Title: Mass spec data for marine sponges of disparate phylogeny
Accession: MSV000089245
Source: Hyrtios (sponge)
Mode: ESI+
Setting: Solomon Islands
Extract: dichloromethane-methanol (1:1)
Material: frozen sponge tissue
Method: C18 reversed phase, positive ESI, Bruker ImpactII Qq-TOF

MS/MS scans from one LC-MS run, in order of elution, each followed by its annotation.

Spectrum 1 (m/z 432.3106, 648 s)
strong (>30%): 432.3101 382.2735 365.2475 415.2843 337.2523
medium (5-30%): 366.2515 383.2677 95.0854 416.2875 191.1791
Composition C26H42NO4+; not identified further.

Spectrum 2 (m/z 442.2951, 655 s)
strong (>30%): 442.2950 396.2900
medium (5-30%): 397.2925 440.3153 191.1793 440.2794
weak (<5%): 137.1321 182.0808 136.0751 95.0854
C27H40NO4+; most likely C27H39NO4 as [M+H]+. No structure assigned.

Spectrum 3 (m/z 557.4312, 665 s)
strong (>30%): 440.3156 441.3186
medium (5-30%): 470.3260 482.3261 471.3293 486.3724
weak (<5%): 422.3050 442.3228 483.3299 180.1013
Composition C34H57N2O4+; not identified further.

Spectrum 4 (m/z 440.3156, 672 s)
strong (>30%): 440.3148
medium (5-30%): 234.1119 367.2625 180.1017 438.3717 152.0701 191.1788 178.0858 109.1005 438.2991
Composition C28H42NO3+; not identified further.

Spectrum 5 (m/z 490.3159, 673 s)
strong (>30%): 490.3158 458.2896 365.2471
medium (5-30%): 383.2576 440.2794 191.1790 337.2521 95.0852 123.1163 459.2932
Composition C28H44NO6+; not identified further.

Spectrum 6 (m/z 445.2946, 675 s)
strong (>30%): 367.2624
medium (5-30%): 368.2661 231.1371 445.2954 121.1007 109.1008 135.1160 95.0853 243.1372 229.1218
Composition C27H41O5+; not identified further.

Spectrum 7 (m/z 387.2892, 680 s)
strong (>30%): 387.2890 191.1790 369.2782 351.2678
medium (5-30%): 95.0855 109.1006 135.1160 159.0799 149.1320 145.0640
Composition C25H39O3+; not identified further.

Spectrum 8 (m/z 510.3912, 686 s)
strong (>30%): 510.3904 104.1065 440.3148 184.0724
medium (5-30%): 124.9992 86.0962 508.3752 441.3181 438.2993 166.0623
C26H57NO6P+; most likely C26H56NO6P as [M+H]+. No structure assigned.

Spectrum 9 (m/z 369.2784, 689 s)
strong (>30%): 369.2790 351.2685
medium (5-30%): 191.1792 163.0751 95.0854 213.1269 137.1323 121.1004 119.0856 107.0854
Composition C25H37O2+; not identified further.

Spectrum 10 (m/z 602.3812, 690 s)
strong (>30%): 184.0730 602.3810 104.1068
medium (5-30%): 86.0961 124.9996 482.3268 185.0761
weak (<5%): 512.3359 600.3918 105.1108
C31H57NO8P+; most likely C31H56NO8P as [M+H]+. No structure assigned. Class: Glycerophospholipids.

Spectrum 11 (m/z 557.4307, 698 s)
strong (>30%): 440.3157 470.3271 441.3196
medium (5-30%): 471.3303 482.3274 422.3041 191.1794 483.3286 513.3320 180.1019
Composition C34H57N2O4+; not identified further.

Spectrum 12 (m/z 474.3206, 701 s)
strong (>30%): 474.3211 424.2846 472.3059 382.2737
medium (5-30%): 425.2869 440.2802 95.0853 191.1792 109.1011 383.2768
Composition C28H44NO5+; not identified further.

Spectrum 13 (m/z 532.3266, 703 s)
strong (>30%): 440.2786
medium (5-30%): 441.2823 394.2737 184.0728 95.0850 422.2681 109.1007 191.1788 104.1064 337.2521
C30H46NO7+; most likely C30H45NO7 as [M+H]+. No structure assigned.

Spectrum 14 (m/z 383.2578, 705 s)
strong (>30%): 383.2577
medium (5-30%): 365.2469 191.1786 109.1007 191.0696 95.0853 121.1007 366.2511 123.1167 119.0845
Composition C25H35O3+; not identified further.

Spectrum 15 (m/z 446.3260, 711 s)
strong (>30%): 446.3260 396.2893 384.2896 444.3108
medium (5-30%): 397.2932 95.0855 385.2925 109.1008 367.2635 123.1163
Composition C27H44NO4+; not identified further.

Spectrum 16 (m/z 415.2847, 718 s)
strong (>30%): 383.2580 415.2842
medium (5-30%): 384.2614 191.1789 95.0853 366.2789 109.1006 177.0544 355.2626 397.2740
Composition C26H39O4+; not identified further.

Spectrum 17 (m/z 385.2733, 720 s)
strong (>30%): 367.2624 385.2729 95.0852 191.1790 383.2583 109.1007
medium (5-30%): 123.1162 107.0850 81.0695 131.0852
Composition C25H37O3+; not identified further.

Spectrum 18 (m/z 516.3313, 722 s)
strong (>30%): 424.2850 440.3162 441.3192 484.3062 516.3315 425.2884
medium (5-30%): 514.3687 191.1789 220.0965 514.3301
C30H46NO6+; most likely C30H45NO6 as [M+H]+. No structure assigned.

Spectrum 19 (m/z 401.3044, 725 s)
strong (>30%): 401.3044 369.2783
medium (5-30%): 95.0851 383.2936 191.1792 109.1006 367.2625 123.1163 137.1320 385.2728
Composition C26H41O3+; not identified further.

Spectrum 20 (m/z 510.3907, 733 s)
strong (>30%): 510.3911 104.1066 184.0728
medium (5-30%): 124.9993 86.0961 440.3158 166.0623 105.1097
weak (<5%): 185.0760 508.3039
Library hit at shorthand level: LPC O-18:0 | C26H56NO6P | [M+H]+.

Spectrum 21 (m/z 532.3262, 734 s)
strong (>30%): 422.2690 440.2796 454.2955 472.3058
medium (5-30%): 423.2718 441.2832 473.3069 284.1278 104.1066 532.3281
C30H46NO7+; most likely C30H45NO7 as [M+H]+. No structure assigned.

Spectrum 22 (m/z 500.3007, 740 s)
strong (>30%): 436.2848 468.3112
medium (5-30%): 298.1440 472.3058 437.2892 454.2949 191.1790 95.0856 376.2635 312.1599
Ion formula probably C29H42NO6+.

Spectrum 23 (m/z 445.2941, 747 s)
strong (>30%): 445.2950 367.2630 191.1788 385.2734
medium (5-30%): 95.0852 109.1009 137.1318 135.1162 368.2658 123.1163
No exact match. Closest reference: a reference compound, CC(=O)OCC(=CC(=O)O)CCC1C(C=O)=CCC2C(C)(C)CCCC12C ([M+H]+ 377.2323), shifted by +68.0626 (+C5H8). Formula C27H40O5, [M+H]+. The scaffold is a hypothesis.

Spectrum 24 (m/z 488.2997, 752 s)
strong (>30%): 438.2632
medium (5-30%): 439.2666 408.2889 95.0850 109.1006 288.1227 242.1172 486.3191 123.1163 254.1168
Ion formula probably C28H42NO6+.

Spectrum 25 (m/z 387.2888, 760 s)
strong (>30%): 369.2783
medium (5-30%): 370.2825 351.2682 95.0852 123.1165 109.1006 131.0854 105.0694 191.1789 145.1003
Composition C25H39O3+; not identified further.
Ranked candidates for C25H38O3 [M+H]+: CC1(C)CCCC2(C)C1CCC1(C)C2CC(O)C2(C)C(C=O)C(C=O)=CCC12, p=0.05; CC1(C)CCCC2(C)C1CCC1(C)C3CC(O)C4=CC(=O)OC4C3(C)CCC21, p=0.05; none of these, p=0.90

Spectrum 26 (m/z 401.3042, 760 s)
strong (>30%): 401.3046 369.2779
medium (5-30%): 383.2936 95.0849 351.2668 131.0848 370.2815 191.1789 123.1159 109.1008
C26H41O3+; most likely C26H40O3 as [M+H]+. No structure assigned.

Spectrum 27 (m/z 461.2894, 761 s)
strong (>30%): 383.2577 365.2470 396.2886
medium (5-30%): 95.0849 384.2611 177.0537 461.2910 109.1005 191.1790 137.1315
C27H41O6+; most likely C27H40O6 as [M+H]+. No structure assigned.

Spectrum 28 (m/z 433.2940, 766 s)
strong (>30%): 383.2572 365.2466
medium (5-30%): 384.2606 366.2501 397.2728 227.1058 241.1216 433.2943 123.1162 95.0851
C26H41O5+; most likely C26H40O5 as [M+H]+. No structure assigned.

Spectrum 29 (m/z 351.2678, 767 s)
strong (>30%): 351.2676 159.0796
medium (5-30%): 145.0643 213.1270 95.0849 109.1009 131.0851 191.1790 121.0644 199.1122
Composition C25H35O+; not identified further.

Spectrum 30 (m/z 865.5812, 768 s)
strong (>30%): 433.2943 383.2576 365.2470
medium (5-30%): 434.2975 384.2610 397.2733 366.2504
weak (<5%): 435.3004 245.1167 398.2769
Composition C52H81O10+; not identified further.

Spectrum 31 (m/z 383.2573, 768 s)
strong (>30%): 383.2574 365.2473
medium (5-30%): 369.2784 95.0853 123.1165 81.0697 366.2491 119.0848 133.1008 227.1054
Composition C25H35O3+; not identified further. May be an in-source fragment. Co-elutes with 28, which gives this ion as a fragment: possibly formed in the source.

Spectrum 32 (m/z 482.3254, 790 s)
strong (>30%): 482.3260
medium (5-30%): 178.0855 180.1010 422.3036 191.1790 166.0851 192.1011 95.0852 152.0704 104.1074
Composition C30H44NO4+; not identified further.

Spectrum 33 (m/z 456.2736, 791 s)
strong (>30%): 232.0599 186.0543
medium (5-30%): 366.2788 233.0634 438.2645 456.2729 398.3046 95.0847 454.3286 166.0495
Ion formula probably C27H38NO5+.

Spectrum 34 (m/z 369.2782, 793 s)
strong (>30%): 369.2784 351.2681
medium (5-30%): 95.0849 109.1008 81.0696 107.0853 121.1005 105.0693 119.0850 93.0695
Composition C25H37O2+; not identified further.

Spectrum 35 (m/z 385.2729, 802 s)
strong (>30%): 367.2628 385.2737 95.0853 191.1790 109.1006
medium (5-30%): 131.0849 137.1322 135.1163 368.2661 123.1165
Composition C25H37O3+; not identified further.

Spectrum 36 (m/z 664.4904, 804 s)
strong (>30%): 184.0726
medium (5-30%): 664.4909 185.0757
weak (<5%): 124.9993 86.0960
PC 27:0, C35H70NO8P, [M+H]+; phosphatidylcholine by its class-specific fragments. Only the total of carbons and double bonds is known.

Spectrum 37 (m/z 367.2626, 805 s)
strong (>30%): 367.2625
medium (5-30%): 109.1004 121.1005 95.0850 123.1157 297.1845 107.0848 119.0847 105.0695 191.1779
Composition C25H35O2+; not identified further. Co-elutes with 35, which gives this ion as a fragment: possibly formed in the source.

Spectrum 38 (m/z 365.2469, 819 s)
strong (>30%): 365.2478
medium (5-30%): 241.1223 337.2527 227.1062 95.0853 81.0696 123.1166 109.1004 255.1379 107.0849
Composition C25H33O2+; not identified further.
